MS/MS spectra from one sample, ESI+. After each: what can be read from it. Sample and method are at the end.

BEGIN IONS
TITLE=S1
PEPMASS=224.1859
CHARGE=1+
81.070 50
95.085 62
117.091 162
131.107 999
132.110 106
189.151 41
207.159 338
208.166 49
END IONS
Likely formula C10H22O4 ([M+NH4]+, ion C10H26NO4+). Class: Organooxygen compounds. Confidence 0.97. Retention time: 3.1 min.
Peaks: 81.070 C6H9+; 95.085 C7H11+; 117.091 C6H13O2+; 131.107 C7H15O2+ (C3H11NO2 lost); 207.159 C10H23O4+ (NH3 lost)
Possible structures for C10H22O4 [M+NH4]+ (probability): COCC(C)OCC(C)OCC(C)O, p=0.08; 3-[3-(3-methoxypropoxy)propoxy]propan-1-ol, COCCCOCCCOCCCO, p=0.07; 1-[1-(2-methoxypropoxy)propan-2-yloxy]propan-2-ol, COC(C)COCC(C)OCC(C)O, p=0.07; 1-[2-(2-methoxypropoxy)propoxy]propan-2-ol, COC(C)COC(C)COCC(C)O, p=0.03; other, p=0.75

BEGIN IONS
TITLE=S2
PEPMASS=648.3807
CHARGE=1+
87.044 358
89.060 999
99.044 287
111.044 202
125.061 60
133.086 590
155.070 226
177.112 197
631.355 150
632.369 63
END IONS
Likely formula C28H54O15 ([M+NH4]+, ion C28H58NO15+). Confidence 0.97. Retention time: 3.1 min.
Peaks: 87.044 C4H7O2+; 89.060 C4H9O2+; 99.044 C5H7O2+; 111.044 C6H7O2+; 133.086 C6H13O3+; 155.070 C8H11O3+; 177.112 C8H17O4+; 631.355 C28H55O15+ (NH3 lost)
Possible structures for C28H54O15 [M+NH4]+ (probability): OCCOCCOCCOCCOCCOCCOC1COC2C(OCCOCCOCCOCCOCCO)COC12 (in silico), p=0.14; other, p=0.86

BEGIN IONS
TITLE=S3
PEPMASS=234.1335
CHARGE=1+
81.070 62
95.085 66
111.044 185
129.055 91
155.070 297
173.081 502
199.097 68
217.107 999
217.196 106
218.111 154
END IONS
Composition C10H20NO5+; not identified further. Confidence 1.00. Retention time: 3.1 min.
Peaks: 81.070 C6H9+; 95.085 C7H11+; 111.044 C6H7O2+; 129.055 C6H9O3+; 155.070 C8H11O3+ (C2H9NO2 lost); 173.081 C8H13O4+ (C2H7NO lost); 199.097 C10H15O4+ (H2O + NH3 lost); 217.107 C10H17O5+ (NH3 lost)

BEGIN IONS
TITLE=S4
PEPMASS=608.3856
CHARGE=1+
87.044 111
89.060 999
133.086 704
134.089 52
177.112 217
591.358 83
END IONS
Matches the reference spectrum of HO-PEG13-OH. Formula C26H54O14, ion [M+NH4]+, structure OCCOCCOCCOCCOCCOCCOCCOCCOCCOCCOCCOCCOCCO. Retention time: 3.1 min.
Peaks: 87.044 C4H7O2+; 89.060 C4H9O2+ (*CCOCCO); 133.086 C6H13O3+ (*CCOCCOCCO); 177.112 C8H17O4+ (*CCOCCOCCOCCO)

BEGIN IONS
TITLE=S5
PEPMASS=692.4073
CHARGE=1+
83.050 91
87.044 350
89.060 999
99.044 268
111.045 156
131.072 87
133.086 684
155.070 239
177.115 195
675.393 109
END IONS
Likely formula C30H58O16 ([M+NH4]+, ion C30H62NO16+). Confidence 0.97. Retention time: 3.1 min.
Peaks: 83.050 C5H7O+; 87.044 C4H7O2+; 89.060 C4H9O2+; 99.044 C5H7O2+; 133.086 C6H13O3+; 155.070 C8H11O3+; 177.115 C11H15NO+•

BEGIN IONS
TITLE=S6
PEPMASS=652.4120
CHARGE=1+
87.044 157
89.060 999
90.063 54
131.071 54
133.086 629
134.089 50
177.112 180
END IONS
Tentative: HO-PEG14-OH (C28H58O15, [M+NH4]+), OCCOCCOCCOCCOCCOCCOCCOCCOCCOCCOCCOCCOCCOCCO, or a close isomer. Retention time: 3.2 min.
Peaks: 87.044 C4H7O2+; 89.060 C4H9O2+; 131.071 C6H11O3+; 133.086 C6H13O3+; 177.112 C8H17O4+

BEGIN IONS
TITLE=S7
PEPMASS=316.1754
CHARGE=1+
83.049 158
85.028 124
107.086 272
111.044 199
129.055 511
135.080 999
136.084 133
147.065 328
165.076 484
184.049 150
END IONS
Likely formula C15H22O6 ([M+NH4]+, ion C15H26NO6+). Confidence 0.99. Retention time: 3.3 min.
Peaks: 83.049 C5H7O+; 85.028 C4H5O2+; 107.086 C8H11+; 111.044 C6H7O2+; 129.055 C6H9O3+; 135.080 C9H11O+; 147.065 C6H11O4+; 165.076 C6H13O5+

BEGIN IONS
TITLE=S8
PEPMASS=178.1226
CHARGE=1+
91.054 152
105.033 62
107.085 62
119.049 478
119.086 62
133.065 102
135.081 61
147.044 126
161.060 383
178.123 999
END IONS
Composition C11H16NO+; not identified further. Confidence 1.00. Retention time: 3.4 min.
Peaks: 91.054 C7H7+ (C4H9NO lost); 105.033 C7H5O+ (C4H11N lost); 107.085 C8H11+ (C3H5NO lost); 119.049 C8H7O+ (C3H9N lost); 119.086 C9H11+ (C2H5NO lost); 133.065 C9H9O+ (C2H7N lost); 135.081 C9H11O+ (C2H5N lost); 178.123 precursor

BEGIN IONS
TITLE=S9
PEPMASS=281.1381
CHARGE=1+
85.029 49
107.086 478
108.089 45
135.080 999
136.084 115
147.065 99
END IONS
Composition C15H21O5+; not identified further. Confidence 0.99. Retention time: 3.4 min.
Peaks: 85.029 C4H5O2+; 107.086 C8H11+; 135.080 C9H11O+; 147.065 C6H11O4+
Possible structures for C15H22O6 [M+H-H2O]+ (probability): Cc1ccc(C2OC(CO)C(O)C(C(O)CO)O2)cc1C, p=0.09; Cc1ccc(C2OCC(O)C(C(O)C(O)CO)O2)c(C)c1, p=0.05; other, p=0.86

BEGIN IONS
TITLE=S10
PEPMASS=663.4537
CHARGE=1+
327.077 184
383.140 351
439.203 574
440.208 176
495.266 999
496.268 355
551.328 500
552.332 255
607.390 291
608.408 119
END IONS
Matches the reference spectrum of Tris(2,4-di-tert-butylphenyl)phosphate. Formula C42H63O4P, ion [M+H]+, structure CC(C)(C)c1ccc(OP(=O)(Oc2ccc(C(C)(C)C)cc2C(C)(C)C)Oc2ccc(C(C)(C)C)cc2C(C)(C)C)c(C(C)(C)C)c1. Class: Organic acids and derivatives > Organic phosphoric acids and derivatives. Retention time: 3.7 min.
Peaks: 327.077 C18H16O4P+; 383.140 C22H24O4P+; 439.203 C26H32O4P+; 495.266 C30H40O4P+; 551.328 C34H48O4P+; 607.390 C38H56O4P+ (C4H8 lost)

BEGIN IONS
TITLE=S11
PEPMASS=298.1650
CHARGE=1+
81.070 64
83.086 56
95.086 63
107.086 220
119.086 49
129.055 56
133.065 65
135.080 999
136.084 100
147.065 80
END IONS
Likely formula C15H20O5 ([M+NH4]+, ion C15H24NO5+). Confidence 0.99. Retention time: 3.7 min.
Peaks: 81.070 C6H9+; 83.086 C6H11+; 95.086 C7H11+; 107.086 C8H11+; 119.086 C9H11+; 129.055 C6H9O3+; 133.065 C9H9O+; 135.080 C9H11O+; 147.065 C6H11O4+

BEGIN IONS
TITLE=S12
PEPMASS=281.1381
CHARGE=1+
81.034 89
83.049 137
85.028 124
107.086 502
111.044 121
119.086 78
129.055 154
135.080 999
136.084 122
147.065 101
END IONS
Composition C15H21O5+; not identified further. Confidence 0.99. Retention time: 3.8 min.
Peaks: 81.034 C5H5O+; 83.049 C5H7O+; 85.028 C4H5O2+; 107.086 C8H11+; 111.044 C6H7O2+; 119.086 C9H11+; 129.055 C6H9O3+; 135.080 C9H11O+; 147.065 C6H11O4+
Possible structures for C15H22O6 [M+H-H2O]+ (probability): Cc1ccc(C2OC(CO)C(O)C(C(O)CO)O2)cc1C, p=0.09; Cc1ccc(C2OCC(O)C(C(O)C(O)CO)O2)c(C)c1, p=0.05; other, p=0.86

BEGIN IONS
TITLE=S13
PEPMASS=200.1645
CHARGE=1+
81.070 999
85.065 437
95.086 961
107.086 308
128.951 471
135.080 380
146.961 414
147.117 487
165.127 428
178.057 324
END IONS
Composition C11H22NO2+; not identified further. Confidence 0.96. Retention time: 3.8 min.
Peaks: 81.070 C6H9+; 85.065 C5H9O+; 95.086 C7H11+; 107.086 C8H11+ (C3H11NO2 lost); 147.117 C11H15+ (2 H2O + NH3 lost); 165.127 C11H17O+ (H2O + NH3 lost)

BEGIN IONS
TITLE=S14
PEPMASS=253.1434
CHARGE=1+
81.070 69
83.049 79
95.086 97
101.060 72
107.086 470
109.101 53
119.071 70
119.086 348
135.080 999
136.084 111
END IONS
Likely formula C14H20O4 ([M+H]+, ion C14H21O4+). Class: Benzene and substituted derivatives. Confidence 0.91. Retention time: 3.9 min.
Peaks: 81.070 C6H9+; 83.049 C5H7O+; 95.086 C7H11+; 101.060 C5H9O2+; 107.086 C8H11+; 109.101 C8H13+; 119.071 C5H11O3+; 119.086 C9H11+; 135.080 C9H11O+
Possible structures for C14H20O4 [M+H]+ (probability): Cc1ccc(C2OCC(CO)(CO)CO2)cc1C, p=0.26; other, p=0.74

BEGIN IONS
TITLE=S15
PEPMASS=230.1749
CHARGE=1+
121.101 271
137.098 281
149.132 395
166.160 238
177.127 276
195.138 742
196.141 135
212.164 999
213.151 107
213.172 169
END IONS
Composition C12H24NO3+; not identified further. Confidence 1.00. Retention time: 4.0 min.
Peaks: 149.132 C11H17+ (CH7NO3 lost); 166.160 C11H20N+ (CH2O2 + H2O lost); 177.127 C12H17O+ (2 H2O + NH3 lost); 195.138 C12H19O2+ (H2O + NH3 lost); 212.164 C12H22NO2+ (H2O lost)

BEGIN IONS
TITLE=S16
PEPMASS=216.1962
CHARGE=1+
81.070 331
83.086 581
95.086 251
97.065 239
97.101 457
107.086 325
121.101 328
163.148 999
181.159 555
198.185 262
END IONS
Composition C12H26NO2+; not identified further. Confidence 1.00. Retention time: 4.0 min.
Peaks: 81.070 C6H9+; 83.086 C6H11+; 95.086 C7H11+; 97.065 C6H9O+; 97.101 C7H13+; 107.086 C8H11+; 163.148 C12H19+ (2 H2O + NH3 lost); 181.159 C12H21O+ (H2O + NH3 lost); 198.185 C12H24NO+ (H2O lost)

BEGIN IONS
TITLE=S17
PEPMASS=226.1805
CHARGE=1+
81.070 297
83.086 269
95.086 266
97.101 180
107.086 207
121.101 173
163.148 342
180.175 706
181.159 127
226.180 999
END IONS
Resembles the [M+H-H2O]+ spectrum of Brassylic acid (O=C(O)CCCCCCCCCCCC(=O)O, m/z 227.1642); the precursor differs by +HN -O. That gives C13H24NO2+. Reads as O replaced by NH (such as acid to amide). The scaffold is a hypothesis. Retention time: 4.2 min.
Peaks: 81.070 C6H9+; 83.086 C6H11+; 95.086 C7H11+; 97.101 C7H13+; 107.086 C8H11+; 163.148 C12H19+ (CH5NO2 lost); 180.175 C12H22N+ (CH2O2 lost); 181.159 C12H21O+ (CH3NO lost); 226.180 precursor

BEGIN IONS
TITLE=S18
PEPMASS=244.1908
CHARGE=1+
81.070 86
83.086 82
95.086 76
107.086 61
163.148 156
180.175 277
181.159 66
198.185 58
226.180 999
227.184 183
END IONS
Likely formula C13H25NO3 ([M+H]+, ion C13H26NO3+). Class: Fatty Acyls. Confidence 0.97. Retention time: 4.2 min.
Peaks: 81.070 C6H9+; 83.086 C6H11+; 95.086 C7H11+; 107.086 C8H11+; 163.148 C12H19+ (CH7NO3 lost); 180.175 C12H22N+ (CH2O2 + H2O lost); 181.159 C12H21O+ (CH5NO2 lost); 198.185 C12H24NO+ (CH2O2 lost); 226.180 C13H24NO2+ (H2O lost)
Possible structures for C13H25NO3 [M+H]+ (probability): 13-amino-13-oxotridecanoic acid, NC(=O)CCCCCCCCCCCC(=O)O (in silico), p=0.21; other, p=0.79

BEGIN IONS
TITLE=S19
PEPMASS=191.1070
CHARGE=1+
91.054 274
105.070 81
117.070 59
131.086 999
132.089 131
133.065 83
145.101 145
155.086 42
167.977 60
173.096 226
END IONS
Composition C12H15O2+; not identified further. Confidence 1.00. Retention time: 4.3 min.
Peaks: 91.054 C7H7+; 105.070 C8H9+ (C4H6O2 lost); 117.070 C9H9+ (C3H6O2 lost); 131.086 C10H11+ (C2H4O2 lost); 133.065 C9H9O+ (C3H6O lost); 145.101 C11H13+ (CH2O2 lost); 155.086 C12H11+ (2 H2O lost); 173.096 C12H13O+ (H2O lost)

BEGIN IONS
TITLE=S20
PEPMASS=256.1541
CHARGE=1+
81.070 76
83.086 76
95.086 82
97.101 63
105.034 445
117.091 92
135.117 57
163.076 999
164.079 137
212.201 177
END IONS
Likely formula C13H18O4 ([M+NH4]+, ion C13H22NO4+). Class: Benzene and substituted derivatives. Confidence 0.96. Retention time: 4.3 min.
Peaks: 81.070 C6H9+; 83.086 C6H11+; 95.086 C7H11+; 97.101 C7H13+; 105.034 C7H5O+; 117.091 C6H13O2+; 163.076 C10H11O2+ (C3H11NO2 lost)

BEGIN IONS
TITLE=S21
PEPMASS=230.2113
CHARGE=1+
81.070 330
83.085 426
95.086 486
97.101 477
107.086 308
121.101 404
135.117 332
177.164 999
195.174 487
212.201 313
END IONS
Likely formula C13H27NO2 ([M+H]+, ion C13H28NO2+). Class: Fatty Acyls. Confidence 0.77. Retention time: 4.3 min.
Peaks: 81.070 C6H9+; 83.085 C6H11+; 95.086 C7H11+; 97.101 C7H13+; 107.086 C8H11+; 177.164 C13H21+ (2 H2O + NH3 lost); 195.174 C13H23O+ (H2O + NH3 lost); 212.201 C13H26NO+ (H2O lost)
Possible structures for C13H27NO2 [M+H]+ (probability): NC(=O)CCCCCCCCCCCCO (in silico), p=0.07; 13-amino-tridecanoic acid, NCCCCCCCCCCCCC(=O)O, p=0.05; 12-aminotridecanoic acid, CC(N)CCCCCCCCCCC(=O)O, p=0.05; other, p=0.83

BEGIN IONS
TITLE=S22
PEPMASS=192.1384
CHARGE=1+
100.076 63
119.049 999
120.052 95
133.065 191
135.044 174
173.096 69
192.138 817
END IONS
Composition C12H18NO+; not identified further. Class: Benzene and substituted derivatives. Confidence 1.00. Retention time: 4.4 min.
Peaks: 100.076 C5H10NO+ (C7H8 lost); 119.049 C8H7O+ (C4H11N lost); 133.065 C9H9O+ (C3H9N lost); 192.138 precursor

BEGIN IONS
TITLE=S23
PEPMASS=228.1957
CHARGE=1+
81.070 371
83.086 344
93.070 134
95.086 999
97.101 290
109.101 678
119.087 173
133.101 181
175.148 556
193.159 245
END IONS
Composition C13H26NO2+; not identified further. Class: Fatty Acyls. Confidence 1.00. Retention time: 4.4 min.
Peaks: 81.070 C6H9+; 83.086 C6H11+; 93.070 C7H9+; 95.086 C7H11+; 97.101 C7H13+; 109.101 C8H13+; 133.101 C10H13+ (C3H13NO2 lost); 175.148 C13H19+ (2 H2O + NH3 lost); 193.159 C13H21O+ (H2O + NH3 lost)

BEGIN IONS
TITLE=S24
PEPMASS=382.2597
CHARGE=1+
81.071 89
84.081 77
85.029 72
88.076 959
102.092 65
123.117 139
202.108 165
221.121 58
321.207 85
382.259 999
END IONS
Tentative composition C21H36NO5+. Confidence 0.69. Retention time: 4.4 min.
Peaks: 81.071 C6H9+; 84.081 C5H10N+; 85.029 C4H5O2+; 88.076 C4H10NO+; 102.092 C5H12NO+; 202.108 C9H16NO4+; 321.207 C19H29O4+ (C2H7NO lost); 382.259 precursor

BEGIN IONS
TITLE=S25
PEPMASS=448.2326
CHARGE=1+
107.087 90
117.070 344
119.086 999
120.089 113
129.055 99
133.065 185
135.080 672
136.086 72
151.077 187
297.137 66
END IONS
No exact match. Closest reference: Eplerenone, COC(=O)C1C=C2CC(=O)CCC2(C)C23OC2CC2(C)C(CCC24CCC(=O)O4)C13 ([M+NH4]+ 432.2381), shifted by +15.9949 (+O). Ion C24H34NO7+, neutral C24H30O7. Treat the relationship as a lead only. Retention time: 4.5 min.
Peaks: 107.087 C8H11+; 119.086 C9H11+; 129.055 C6H9O3+; 133.065 C9H9O+; 135.080 C9H11O+

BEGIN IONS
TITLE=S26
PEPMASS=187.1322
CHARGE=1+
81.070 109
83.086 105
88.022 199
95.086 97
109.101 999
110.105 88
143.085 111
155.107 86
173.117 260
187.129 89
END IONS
Likely formula C10H18O3 ([M+H]+, ion C10H19O3+). Confidence 0.94. Retention time: 4.5 min.
Peaks: 81.070 C6H9+; 83.086 C6H11+; 95.086 C7H11+ (C3H8O3 lost); 109.101 C8H13+ (C2H6O3 lost); 155.107 C9H15O2+ (CH4O lost); 173.117 C9H17O3+ (CH2 lost)
Possible structures for C10H18O3 [M+H]+ (probability): Methyl 9-oxononanoate, COC(=O)CCCCCCCC=O, p=0.29; other, p=0.71

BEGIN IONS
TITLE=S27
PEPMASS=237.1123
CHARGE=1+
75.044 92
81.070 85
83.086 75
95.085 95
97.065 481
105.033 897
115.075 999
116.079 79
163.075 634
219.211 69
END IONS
Likely formula C13H16O4 ([M+H]+, ion C13H17O4+). Class: Benzene and substituted derivatives. Confidence 0.93. Retention time: 4.5 min.
Peaks: 75.044 C3H7O2+; 81.070 C6H9+; 83.086 C6H11+; 95.085 C7H11+; 97.065 C6H9O+; 105.033 C7H5O+; 115.075 C6H11O2+; 163.075 C10H11O2+ (C3H6O2 lost)

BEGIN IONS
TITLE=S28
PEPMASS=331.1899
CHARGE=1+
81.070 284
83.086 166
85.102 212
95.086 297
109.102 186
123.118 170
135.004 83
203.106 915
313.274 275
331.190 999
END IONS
Composition C20H27O4+; not identified further. Confidence 0.99. Retention time: 4.5 min.
Peaks: 81.070 C6H9+; 83.086 C6H11+; 85.102 C6H13+; 95.086 C7H11+; 203.106 C13H15O2+; 331.190 precursor

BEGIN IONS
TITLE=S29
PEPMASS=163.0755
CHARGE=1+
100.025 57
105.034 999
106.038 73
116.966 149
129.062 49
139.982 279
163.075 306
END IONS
Composition C10H11O2+; not identified further. May be an in-source fragment. Confidence 0.93. Retention time: 4.5 min.
Peaks: 105.034 C7H5O+ (C3H6O lost); 163.075 precursor

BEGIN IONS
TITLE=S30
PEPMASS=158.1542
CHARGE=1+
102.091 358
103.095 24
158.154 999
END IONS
Likely formula C9H19NO ([M+H]+, ion C9H20NO+). Confidence 0.95. Retention time: 4.5 min.
Peaks: 102.091 C5H12NO+ (C4H8 lost); 158.154 precursor

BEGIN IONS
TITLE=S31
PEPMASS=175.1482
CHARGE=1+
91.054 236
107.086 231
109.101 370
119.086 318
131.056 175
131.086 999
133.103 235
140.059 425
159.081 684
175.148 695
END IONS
Composition C13H19+; not identified further. Confidence 0.97. Retention time: 4.6 min.
Peaks: 91.054 C7H7+ (C6H12 lost); 107.086 C8H11+ (C5H8 lost); 109.101 C8H13+ (C5H6 lost); 119.086 C9H11+ (C4H8 lost); 131.086 C10H11+ (C3H8 lost); 175.148 precursor

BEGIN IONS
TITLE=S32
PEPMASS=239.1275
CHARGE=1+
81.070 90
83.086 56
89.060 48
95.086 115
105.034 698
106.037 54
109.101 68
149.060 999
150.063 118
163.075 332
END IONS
Likely formula C13H18O4 ([M+H]+, ion C13H19O4+). Class: Benzene and substituted derivatives. Confidence 0.94. Retention time: 4.6 min.
Peaks: 81.070 C6H9+; 83.086 C6H11+; 89.060 C4H9O2+; 95.086 C7H11+; 105.034 C7H5O+; 109.101 C8H13+; 149.060 C9H9O2+ (C4H10O2 lost); 163.075 C10H11O2+ (C3H8O2 lost)

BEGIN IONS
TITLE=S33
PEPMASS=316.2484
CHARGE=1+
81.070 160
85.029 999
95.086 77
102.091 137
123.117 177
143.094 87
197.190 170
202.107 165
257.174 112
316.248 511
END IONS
Level 3: CAR 10:0 | C17H33NO4 | [M+H]+. Branching and the place of the chain on the backbone are not determined. Retention time: 4.7 min.
Peaks: 81.070 C6H9+; 85.029 C4H5O2+; 95.086 C7H11+; 102.091 C5H12NO+; 197.190 C13H25O+; 202.107 C9H16NO4+; 257.174 C14H25O4+ (C3H9N lost); 316.248 precursor

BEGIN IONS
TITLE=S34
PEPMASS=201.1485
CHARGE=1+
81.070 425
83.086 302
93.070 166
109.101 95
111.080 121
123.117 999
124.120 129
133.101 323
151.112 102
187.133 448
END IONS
Likely formula C11H20O3 ([M+H]+, ion C11H21O3+). Class: Fatty Acyls. Confidence 0.98. Retention time: 4.7 min.
Peaks: 81.070 C6H9+; 83.086 C6H11+; 93.070 C7H9+; 109.101 C8H13+ (C3H8O3 lost); 111.080 C7H11O+ (C4H10O2 lost); 133.101 C10H13+ (CH8O3 lost); 151.112 C10H15O+ (CH6O2 lost); 187.133 C10H19O3+ (CH2 lost)
Possible structures for C11H20O3 [M+H]+ (probability): Methyl 9-oxodecanoate, COC(=O)CCCCCCCC(C)=O, p=0.43; methyl (2S,4S,6R)-2,4,6-trimethyl-7-oxoheptanoate, COC(=O)C(C)CC(C)CC(C)C=O, p=0.05; other, p=0.52

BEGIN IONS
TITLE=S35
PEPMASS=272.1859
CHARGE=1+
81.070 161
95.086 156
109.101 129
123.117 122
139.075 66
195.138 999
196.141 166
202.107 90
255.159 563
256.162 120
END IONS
Composition C14H26NO4+; not identified further. Confidence 1.00. Retention time: 4.7 min.
Peaks: 81.070 C6H9+; 95.086 C7H11+; 109.101 C8H13+; 139.075 C8H11O2+; 195.138 C12H19O2+ (C2H7NO2 lost); 202.107 C9H16NO4+ (C5H10 lost); 255.159 C14H23O4+ (NH3 lost)

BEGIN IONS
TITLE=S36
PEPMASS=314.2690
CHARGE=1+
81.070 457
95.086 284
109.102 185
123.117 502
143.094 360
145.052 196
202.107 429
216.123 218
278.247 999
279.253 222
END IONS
Composition C18H36NO3+; not identified further. Confidence 0.99. Retention time: 4.7 min.
Peaks: 81.070 C6H9+; 95.086 C7H11+; 109.102 C8H13+; 278.247 C18H32NO+ (2 H2O lost)

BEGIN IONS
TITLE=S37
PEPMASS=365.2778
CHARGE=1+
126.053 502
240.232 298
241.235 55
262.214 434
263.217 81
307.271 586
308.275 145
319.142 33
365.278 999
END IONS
[M+Na]+ of C19H38N2O3: Lauramidopropyl betaine, CCCCCCCCCCCC(=O)NCCC[N+](C)(C)CC(=O)[O-], or an isomer much like it. Class: Carboxylic acids and derivatives. Confidence 0.92. Retention time: 4.7 min.
Peaks: 126.053 C4H9NNaO2+; 240.232 C15H30NO+; 262.214 C15H29NNaO+; 307.271 C17H36N2NaO+ (C2H2O2 lost); 365.278 precursor
Possible structures for C19H38N2O3 [M+Na]+ (probability): Lauramidopropyl betaine, CCCCCCCCCCCC(=O)NCCC[N+](C)(C)CC(=O)[O-], p=0.92; other, p=0.08

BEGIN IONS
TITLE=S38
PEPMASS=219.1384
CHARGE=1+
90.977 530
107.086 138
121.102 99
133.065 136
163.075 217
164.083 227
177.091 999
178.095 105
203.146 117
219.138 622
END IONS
Composition C14H19O2+; not identified further. Confidence 0.97. Retention time: 4.8 min.
Peaks: 107.086 C8H11+; 133.065 C9H9O+ (C5H10O lost); 163.075 C10H11O2+ (C4H8 lost); 164.083 C10H12O2+•; 177.091 C11H13O2+ (C3H6 lost); 219.138 precursor

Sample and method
The study covers: Homo sapiens, Propionibacterium acnes
Acquired on: Q Exactive
Study design: Hair follicle extracts were analysed to detect propimycin, a cyclic peptide potentially produced by Propionibacterium acnes in skin pores. Untargeted LC-MS was combined with targeted analysis. Samples include patient follicle extracts, colony samples, blanks and standards.
Preparation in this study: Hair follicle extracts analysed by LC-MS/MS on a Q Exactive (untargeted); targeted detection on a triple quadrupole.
This injection: material: hair follicle extract
Title: hair follicles propimycin detection
Keywords: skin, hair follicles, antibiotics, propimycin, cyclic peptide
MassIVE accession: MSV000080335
